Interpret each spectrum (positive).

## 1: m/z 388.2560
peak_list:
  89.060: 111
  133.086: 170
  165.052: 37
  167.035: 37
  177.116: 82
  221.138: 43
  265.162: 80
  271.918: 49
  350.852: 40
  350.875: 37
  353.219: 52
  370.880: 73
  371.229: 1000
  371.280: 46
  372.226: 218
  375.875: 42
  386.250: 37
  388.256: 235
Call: The ion is C16H38NO9+. Class: Organooxygen compounds. Confidence 1.00. It comes off at 2.5 min.
Assigned peaks: m/z 388.256 precursor; m/z 372.226 C15H34NO9+ (CH4 lost); m/z 371.229 C16H35O9+ (NH3 lost); m/z 353.219 C16H33O8+ (H2O + NH3 lost); m/z 133.086 C6H13O3+; m/z 89.060 C4H9O2+

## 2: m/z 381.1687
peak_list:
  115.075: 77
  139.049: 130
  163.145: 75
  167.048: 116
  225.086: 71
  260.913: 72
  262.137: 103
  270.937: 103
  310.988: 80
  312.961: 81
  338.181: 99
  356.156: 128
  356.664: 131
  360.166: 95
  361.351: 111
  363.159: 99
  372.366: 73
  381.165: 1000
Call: Unassigned. It comes off at 2.7 min.

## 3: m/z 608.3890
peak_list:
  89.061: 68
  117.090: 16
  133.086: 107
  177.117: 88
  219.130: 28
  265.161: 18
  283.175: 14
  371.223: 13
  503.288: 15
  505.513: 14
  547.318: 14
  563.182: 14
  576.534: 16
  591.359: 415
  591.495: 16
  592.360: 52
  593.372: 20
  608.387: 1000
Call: The ion is C26H58NO14+. Class: Organooxygen compounds. Confidence 1.00. It comes off at 3.0 min.
Assigned peaks: m/z 608.387 precursor; m/z 591.359 C26H55O14+ (NH3 lost); m/z 265.161 C19H21O+; m/z 133.086 C6H13O3+; m/z 89.061 C4H9O2+

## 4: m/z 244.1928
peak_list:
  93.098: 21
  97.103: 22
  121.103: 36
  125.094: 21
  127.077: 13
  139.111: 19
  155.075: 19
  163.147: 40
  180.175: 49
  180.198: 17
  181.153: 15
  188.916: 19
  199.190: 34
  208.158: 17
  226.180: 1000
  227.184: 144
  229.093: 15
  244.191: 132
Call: Ion C13H26NO3+, likely [M+H]+ of C13H25NO3; structure open. Confidence 0.97. It comes off at 4.1 min.
Assigned peaks: m/z 244.191 precursor; m/z 226.180 C13H24NO2+ (H2O lost); m/z 180.175 C12H22N+ (CH2O2 + H2O lost)

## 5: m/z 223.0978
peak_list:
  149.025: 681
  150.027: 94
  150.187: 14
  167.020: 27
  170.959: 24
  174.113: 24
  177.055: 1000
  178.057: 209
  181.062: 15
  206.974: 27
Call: [M+H]+ of C12H14O4: Diethyl phthalate, CCOC(=O)c1ccccc1C(=O)OCC. Confidence 0.95. It comes off at 4.7 min.
Chance of each structure for C12H14O4 [M+H]+: Diethyl phthalate, CCOC(=O)c1ccccc1C(=O)OCC, p=0.95; something else, p=0.05
Assigned peaks: m/z 177.055 C10H9O3+ (C2H6O lost); m/z 149.025 C8H5O3+ (C4H10O lost)

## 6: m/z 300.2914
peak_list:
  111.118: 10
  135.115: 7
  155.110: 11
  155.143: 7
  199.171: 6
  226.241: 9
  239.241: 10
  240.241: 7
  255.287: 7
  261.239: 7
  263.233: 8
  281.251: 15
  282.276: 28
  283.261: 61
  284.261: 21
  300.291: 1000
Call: Ion C18H38NO2+, likely [M+H]+ of C18H37NO2; structure open. Confidence 0.90. It comes off at 6.8 min.
Assigned peaks: m/z 300.291 precursor; m/z 284.261 C17H34NO2+ (CH4 lost); m/z 283.261 C18H35O2+ (NH3 lost); m/z 282.276 C18H36NO+ (H2O lost); m/z 199.171 C12H23O2+; m/z 155.143 C10H19O+; m/z 135.115 C10H15+; m/z 111.118 C8H15+

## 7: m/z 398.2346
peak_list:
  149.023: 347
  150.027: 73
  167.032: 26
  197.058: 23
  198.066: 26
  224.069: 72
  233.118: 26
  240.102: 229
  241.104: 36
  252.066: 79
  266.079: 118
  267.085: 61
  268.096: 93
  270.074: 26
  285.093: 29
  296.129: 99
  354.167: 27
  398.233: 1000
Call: Formula C24H31NO4, ion [M+H]+. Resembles Diethylamino hydroxybenzoyl hexyl benzoate (CCCCCCOC(=O)c1ccccc1C(=O)c1ccc(N(CC)CC)cc1O) but not peak for peak; possibly an isomer. Compound class: Benzene and substituted derivatives. It comes off at 7.0 min.
Assigned peaks: m/z 398.233 precursor; m/z 354.167 C21H24NO4+ (C3H8 lost); m/z 296.129 C18H18NO3+; m/z 268.096 C16H14NO3+; m/z 240.102 C15H14NO2+; m/z 224.069 C14H10NO2+; m/z 149.023 C8H5O3+

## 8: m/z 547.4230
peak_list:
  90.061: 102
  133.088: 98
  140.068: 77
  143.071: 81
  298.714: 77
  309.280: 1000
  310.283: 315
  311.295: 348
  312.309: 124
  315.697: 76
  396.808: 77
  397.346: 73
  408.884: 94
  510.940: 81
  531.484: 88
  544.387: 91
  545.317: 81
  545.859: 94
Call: The ion is C30H59O8+. This ion alone may not settle the call. Confidence 0.97. It comes off at 7.8 min.
Assigned peaks: m/z 397.346 C28H45O+; m/z 311.295 C20H39O2+; m/z 309.280 C20H37O2+; m/z 143.071 C7H11O3+

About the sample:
Organism or sample type: Homo sapiens
Acquired on: maXis
Preparation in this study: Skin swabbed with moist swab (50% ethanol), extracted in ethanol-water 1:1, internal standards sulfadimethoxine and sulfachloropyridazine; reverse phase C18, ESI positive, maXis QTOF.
Clinical group: healthy
Extract: ethanol-water 1:1
Method: C18 reverse phase, ESI positive, maXis
Material: facial skin swab
Data set: Shiseido skin samples
Tags: skin, beauty products
